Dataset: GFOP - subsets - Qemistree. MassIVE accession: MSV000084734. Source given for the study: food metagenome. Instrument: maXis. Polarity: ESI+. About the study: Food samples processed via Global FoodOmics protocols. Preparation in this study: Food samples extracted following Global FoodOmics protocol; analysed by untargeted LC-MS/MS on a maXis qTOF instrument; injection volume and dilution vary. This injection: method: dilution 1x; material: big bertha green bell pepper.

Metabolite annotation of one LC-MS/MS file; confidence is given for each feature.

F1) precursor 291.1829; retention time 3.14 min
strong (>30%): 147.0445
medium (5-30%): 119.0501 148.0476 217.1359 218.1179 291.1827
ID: C15H23N4O2+; most likely C15H22N4O2 as [M+H]+. No structure assigned. Likely class: Cinnamic acids and derivatives.
Peak formulas, by exact mass: 119.0501 C8H7O+; 147.0445 C9H7O2+; 218.1179 C13H16NO2+; 291.1827 precursor
Possible structures for C15H22N4O2 [M+H]+ (probability): N=C(N)NCCCCCNC(=O)C=Cc1ccc(O)cc1 (in silico), p=12%; CN=C(N)NCCCCNC(=O)C=Cc1ccc(O)cc1 (in silico), p=6%; something else, p=82%

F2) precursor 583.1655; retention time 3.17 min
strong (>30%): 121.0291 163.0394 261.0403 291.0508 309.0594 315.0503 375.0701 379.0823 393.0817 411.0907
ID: C26H31O15+; most likely C26H30O15 as [M+H]+. No structure assigned.
Peak formulas, by exact mass: 121.0291 C7H5O2+; 163.0394 C9H7O3+; 261.0403 C13H9O6+; 291.0508 C14H11O7+; 309.0594 C14H13O8+; 315.0503 C16H11O7+; 375.0701 C18H15O9+; 393.0817 C18H17O10+; 411.0907 C18H19O11+
Possible structures for C26H30O15 [M+H]+ (probability): O=C(CC(=O)c1c(O)c(C2OCC(O)C(O)C2O)c(O)c(C2OC(CO)C(O)C(O)C2O)c1O)c1ccc(O)cc1, p=12%; something else, p=88%

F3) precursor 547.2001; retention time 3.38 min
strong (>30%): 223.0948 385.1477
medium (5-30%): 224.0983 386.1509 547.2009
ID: C22H36NaO14+; most likely C22H36O14 as [M+Na]+. No structure assigned.
Peak formulas, by exact mass: 223.0948 C10H16NaO4+; 385.1477 C16H26NaO9+; 547.2009 precursor

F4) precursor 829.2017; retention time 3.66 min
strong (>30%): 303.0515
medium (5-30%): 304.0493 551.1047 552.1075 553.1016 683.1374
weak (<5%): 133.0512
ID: C35H41O23+; most likely C35H40O23 as [M+H]+. No structure assigned. Likely class: Flavonoids.
Peak formulas, by exact mass: 303.0515 C15H11O7+; 551.1047 C24H23O15+; 553.1016 C20H25O18+

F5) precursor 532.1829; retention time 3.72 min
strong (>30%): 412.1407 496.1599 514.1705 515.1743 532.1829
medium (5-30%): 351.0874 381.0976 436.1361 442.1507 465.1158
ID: C26H30NO11+; most likely C26H29NO11 as [M+H]+. No structure assigned.
Peak formulas, by exact mass: 351.0874 C20H15O6+; 381.0976 C21H17O7+; 412.1407 C22H22NO7+; 436.1361 C21H24O10+•; 442.1507 C23H24NO8+; 496.1599 C26H26NO9+; 514.1705 C26H28NO10+; 532.1829 precursor

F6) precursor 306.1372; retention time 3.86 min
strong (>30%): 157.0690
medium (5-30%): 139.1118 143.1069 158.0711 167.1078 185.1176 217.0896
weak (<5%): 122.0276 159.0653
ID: Ion formula C13H24NO5S+; adduct and structure open. Likely class: Carboxylic acids and derivatives.
Peak formulas, by exact mass: 122.0276 C3H8NO2S+; 139.1118 C9H15O+; 143.1069 C8H15O2+; 157.0690 C8H13OS+; 159.0653 C7H11O4+; 167.1078 C10H15O2+; 185.1176 C10H17O3+; 217.0896 C10H17O3S+

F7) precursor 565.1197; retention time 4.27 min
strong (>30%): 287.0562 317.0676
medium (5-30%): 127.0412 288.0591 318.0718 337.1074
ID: Ion formula C25H25O15+; adduct and structure open.
Peak formulas, by exact mass: 287.0562 C15H11O6+; 317.0676 C16H13O7+; 337.1074 C20H17O5+
Possible structures for C25H24O15 [M+H]+ (probability): COc1c(-c2ccc(O)c(O)c2)oc2cc(OC3OC(COC(=O)CC(=O)O)C(O)C(O)C3O)cc(O)c2c1=O, p=9%; Isorhamnetin 3-(6''-malonylglucoside), COc1cc(-c2oc3cc(O)cc(O)c3c(=O)c2OC2OC(COC(=O)CC(=O)O)C(O)C(O)C2O)ccc1O, p=8%; O=C(O)CC(=O)OCC1OC(Oc2c(-c3ccc(O)c(O)c3)oc3cc(CO)cc(O)c3c2=O)C(O)C(O)C1O (in silico), p=4%; something else, p=79%

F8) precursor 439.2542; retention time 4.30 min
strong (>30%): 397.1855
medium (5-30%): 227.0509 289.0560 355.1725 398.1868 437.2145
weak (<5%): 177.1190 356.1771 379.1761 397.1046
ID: Unassigned.

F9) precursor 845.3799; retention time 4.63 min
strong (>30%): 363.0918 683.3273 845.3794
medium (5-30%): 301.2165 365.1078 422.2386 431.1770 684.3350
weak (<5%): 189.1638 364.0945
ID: C38H62NaO19+; most likely C38H62O19 as [M+Na]+. No structure assigned. Likely class: Prenol lipids.
Peak formulas, by exact mass: 189.1638 C14H21+; 683.3273 C32H52NaO14+; 845.3794 precursor

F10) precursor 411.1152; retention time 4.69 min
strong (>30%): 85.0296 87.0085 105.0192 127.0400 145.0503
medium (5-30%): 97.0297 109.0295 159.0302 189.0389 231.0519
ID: Tentative composition C15H23O13+.
Peak formulas, by exact mass: 85.0296 C4H5O2+; 87.0085 C3H3O3+; 97.0297 C5H5O2+; 105.0192 C3H5O4+; 109.0295 C6H5O2+; 127.0400 C6H7O3+; 145.0503 C6H9O4+; 159.0302 C6H7O5+; 189.0389 C7H9O6+; 231.0519 C9H11O7+
Possible structures for C15H24O14 [M+H-H2O]+ (probability): O=C(O)CC(=O)OCC1OC(OC2C(CO)OC(O)C(O)C2O)C(O)C(O)C1O (in silico), p=11%; O=C(O)CC(=O)OCC1OC(OCC2OC(O)C(O)C(O)C2O)C(O)C(O)C1O (in silico), p=6%; something else, p=83%

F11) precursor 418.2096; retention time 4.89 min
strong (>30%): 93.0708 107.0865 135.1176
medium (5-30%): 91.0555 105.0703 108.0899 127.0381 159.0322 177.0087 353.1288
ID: C19H32NO9+; most likely C19H28O9 as [M+NH4]+. No structure assigned. Likely class: Prenol lipids.
Peak formulas, by exact mass: 91.0555 C7H7+; 93.0708 C7H9+; 105.0703 C8H9+; 107.0865 C8H11+; 135.1176 C10H15+; 159.0322 C9H5NO2+•

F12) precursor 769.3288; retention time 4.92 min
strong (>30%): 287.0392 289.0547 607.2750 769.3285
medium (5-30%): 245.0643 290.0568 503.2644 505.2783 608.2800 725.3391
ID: C35H54NaO17+; most likely C35H54O17 as [M+Na]+. No structure assigned.
Peak formulas, by exact mass: 245.0643 C8H14NaO7+; 607.2750 C29H44NaO12+; 725.3391 C34H54NaO15+; 769.3285 precursor

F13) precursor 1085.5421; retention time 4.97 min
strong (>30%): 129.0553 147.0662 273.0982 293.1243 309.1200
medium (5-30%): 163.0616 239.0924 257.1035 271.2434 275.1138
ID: Neutral formula C50H84O25 ([M+H]+); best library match Capsianoside ii, SMILES C=CC(C)(CCC=C(C)CCC=C(C)CCC=C(C)COC1OC(C)C(O)C(OC2OC(COC3OC(C)C(O)C(O)C3O)C(O)C(O)C2O)C1O)OC1OC(CO)C(O)C(O)C1OC1OC(CO)C(O)C(O)C1O. A positional isomer or stereoisomer could give the same spectrum. Class: Lipids and lipid-like molecules > Prenol lipids.
Peak formulas, by exact mass: 129.0553 C6H9O3+; 147.0662 C6H11O4+; 163.0616 C6H11O5+; 239.0924 C12H15O5+; 257.1035 C12H17O6+; 271.2434 C20H31+; 273.0982 C12H17O7+; 275.1138 C12H19O7+; 293.1243 C12H21O8+; 309.1200 C12H21O9+

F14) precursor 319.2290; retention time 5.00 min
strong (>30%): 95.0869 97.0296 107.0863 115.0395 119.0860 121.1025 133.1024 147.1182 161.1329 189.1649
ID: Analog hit: Obeticholic acid | CCC1C(O)C2C3CCC(C(C)CCC(=O)O)C3(C)CCC2C2(C)CCC(O)CC12 | [M+H-H2O]+ | delta -84.0939 | -C6H12. (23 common, 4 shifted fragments) That gives C20H31O3+. The scaffold is a hypothesis.
Peak formulas, by exact mass: 95.0869 C7H11+; 97.0296 C5H5O2+; 107.0863 C8H11+; 119.0860 C9H11+; 121.1025 C9H13+; 133.1024 C10H13+; 147.1182 C11H15+; 161.1329 C12H17+; 189.1649 C14H21+

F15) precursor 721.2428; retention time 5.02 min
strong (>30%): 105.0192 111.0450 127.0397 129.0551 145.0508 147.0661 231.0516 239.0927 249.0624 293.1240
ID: C27H45O22+; most likely C27H44O22 as [M+H]+. No structure assigned. Likely class: Organooxygen compounds.
Peak formulas, by exact mass: 105.0192 C3H5O4+; 111.0450 C6H7O2+; 127.0397 C6H7O3+; 129.0551 C6H9O3+; 145.0508 C6H9O4+; 147.0661 C6H11O4+; 231.0516 C9H11O7+; 239.0927 C12H15O5+; 249.0624 C9H13O8+; 293.1240 C12H21O8+

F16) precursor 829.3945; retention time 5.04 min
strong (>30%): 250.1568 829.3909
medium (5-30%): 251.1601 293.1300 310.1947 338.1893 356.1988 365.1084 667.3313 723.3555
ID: No confident match or formula.

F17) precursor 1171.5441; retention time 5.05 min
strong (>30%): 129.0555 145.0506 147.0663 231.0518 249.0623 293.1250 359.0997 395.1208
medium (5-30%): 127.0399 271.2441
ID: Ion formula C53H87O28+; adduct and structure open. Likely class: Prenol lipids.
Peak formulas, by exact mass: 127.0399 C6H7O3+; 129.0555 C6H9O3+; 145.0506 C6H9O4+; 147.0663 C6H11O4+; 231.0518 C9H11O7+; 249.0623 C9H13O8+; 271.2441 C20H31+; 293.1250 C12H21O8+; 359.0997 C15H19O10+; 395.1208 C15H23O12+

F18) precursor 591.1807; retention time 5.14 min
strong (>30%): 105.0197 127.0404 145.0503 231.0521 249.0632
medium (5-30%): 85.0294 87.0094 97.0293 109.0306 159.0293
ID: C21H35O19+; most likely C21H34O19 as [M+H]+. No structure assigned.
Peak formulas, by exact mass: 85.0294 C4H5O2+; 97.0293 C5H5O2+; 127.0404 C6H7O3+; 145.0503 C6H9O4+; 159.0293 C6H7O5+; 231.0521 C9H11O7+

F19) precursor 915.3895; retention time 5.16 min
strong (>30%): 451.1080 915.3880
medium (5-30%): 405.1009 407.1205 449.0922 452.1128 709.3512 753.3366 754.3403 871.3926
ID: No confident match or formula.

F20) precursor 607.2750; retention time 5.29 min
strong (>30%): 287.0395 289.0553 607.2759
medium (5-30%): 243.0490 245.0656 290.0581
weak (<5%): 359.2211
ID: No annotation.

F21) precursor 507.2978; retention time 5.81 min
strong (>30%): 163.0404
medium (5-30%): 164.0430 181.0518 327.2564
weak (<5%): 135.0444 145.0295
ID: Ion formula C28H43O8+; adduct and structure open.
Peak formulas, by exact mass: 135.0444 C8H7O2+; 145.0295 C9H5O2+; 163.0404 C9H7O3+

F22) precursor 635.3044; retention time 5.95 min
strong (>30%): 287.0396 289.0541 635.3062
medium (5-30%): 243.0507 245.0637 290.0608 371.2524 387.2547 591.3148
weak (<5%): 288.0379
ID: C31H48NaO12+; most likely C31H48O12 as [M+Na]+. No structure assigned.
Peak formulas, by exact mass: 243.0507 C10H11O7+; 245.0637 C8H14NaO7+; 289.0541 C9H14NaO9+; 387.2547 C24H35O4+; 591.3148 C30H48NaO10+; 635.3062 precursor

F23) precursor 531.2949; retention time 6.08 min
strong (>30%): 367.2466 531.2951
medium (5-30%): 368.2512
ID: C28H44NaO8+; most likely C28H44O8 as [M+Na]+. No structure assigned. This ion alone may not settle the call.

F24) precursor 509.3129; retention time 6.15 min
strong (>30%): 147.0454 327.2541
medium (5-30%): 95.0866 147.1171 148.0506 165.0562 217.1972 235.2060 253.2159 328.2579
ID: C28H45O8+; most likely C28H44O8 as [M+H]+. No structure assigned.
Peak formulas, by exact mass: 95.0866 C7H11+; 147.0454 C9H7O2+; 147.1171 C11H15+; 165.0562 C9H9O3+; 235.2060 C16H27O+; 253.2159 C16H29O2+; 327.2541 C19H35O4+

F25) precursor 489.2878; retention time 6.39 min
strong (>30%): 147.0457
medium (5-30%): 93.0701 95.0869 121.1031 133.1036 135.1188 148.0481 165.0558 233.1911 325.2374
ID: No annotation.

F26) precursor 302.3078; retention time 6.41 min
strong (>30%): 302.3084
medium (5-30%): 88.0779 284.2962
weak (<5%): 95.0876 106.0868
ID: Ion formula C18H40NO2+; adduct and structure open. Likely class: Fatty Acyls.
Peak formulas, by exact mass: 284.2962 C18H38NO+; 302.3084 precursor

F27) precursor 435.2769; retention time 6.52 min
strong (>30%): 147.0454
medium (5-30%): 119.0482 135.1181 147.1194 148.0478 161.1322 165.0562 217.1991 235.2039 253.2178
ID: C25H39O6+; most likely C25H38O6 as [M+H]+. No structure assigned.
Peak formulas, by exact mass: 135.1181 C10H15+; 147.0454 C9H7O2+; 161.1322 C12H17+; 165.0562 C9H9O3+; 253.2178 C16H29O2+

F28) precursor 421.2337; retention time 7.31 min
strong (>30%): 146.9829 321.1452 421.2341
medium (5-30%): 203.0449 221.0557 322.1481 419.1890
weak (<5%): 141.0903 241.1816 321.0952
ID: C18H39NaO7P+; most likely C18H39O7P as [M+Na]+. No structure assigned. Likely class: Organic phosphoric acids and derivatives.
Peak formulas, by exact mass: 146.9829 C2H5NaO4P+; 203.0449 C6H13NaO4P+; 221.0557 C6H15NaO5P+; 241.1816 C14H25O3+; 321.1452 C12H27NaO6P+; 421.2341 precursor
Possible structures for C18H39O7P [M+Na]+ (probability): Tri(butoxyethyl)phosphate, CCCCOCCOP(=O)(OCCOCCCC)OCCOCCCC, p=17%; something else, p=83%

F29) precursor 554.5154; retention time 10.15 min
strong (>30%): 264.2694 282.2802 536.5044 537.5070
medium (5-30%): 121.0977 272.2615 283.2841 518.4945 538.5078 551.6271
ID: C34H68NO4+; most likely C34H67NO4 as [M+H]+. No structure assigned. Likely class: Sphingolipids.
Peak formulas, by exact mass: 264.2694 C18H34N+; 282.2802 C18H36NO+; 518.4945 C34H64NO2+; 536.5044 C34H66NO3+

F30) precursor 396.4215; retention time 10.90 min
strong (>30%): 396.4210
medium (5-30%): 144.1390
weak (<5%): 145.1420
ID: Ion formula C26H54NO+; adduct and structure open.
Peak formulas, by exact mass: 144.1390 C8H18NO+; 396.4210 precursor
Possible structures for C26H53NO [M+H]+ (probability): N-octadecyloctanamide, CCCCCCCCCCCCCCCCCCNC(=O)CCCCCCC, p=13%; CCCCCCCCCCCCCCCCCCNC(=O)C(CCC)CCC (in silico), p=4%; something else, p=83%

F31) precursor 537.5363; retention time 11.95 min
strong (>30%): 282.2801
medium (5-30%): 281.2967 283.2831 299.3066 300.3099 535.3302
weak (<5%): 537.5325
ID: C34H69N2O2+; most likely C34H68N2O2 as [M+H]+. No structure assigned. Likely class: Fatty Acyls.
Peak formulas, by exact mass: 281.2967 C18H37N2+; 282.2801 C18H36NO+; 299.3066 C18H39N2O+; 537.5325 precursor
Possible structures for C34H68N2O2 [M+H]+ (probability): N-[2-(hexadecanoylamino)ethyl]hexadecanamide, CCCCCCCCCCCCCCCC(=O)NCCNC(=O)CCCCCCCCCCCCCCC, p=57%; something else, p=43%
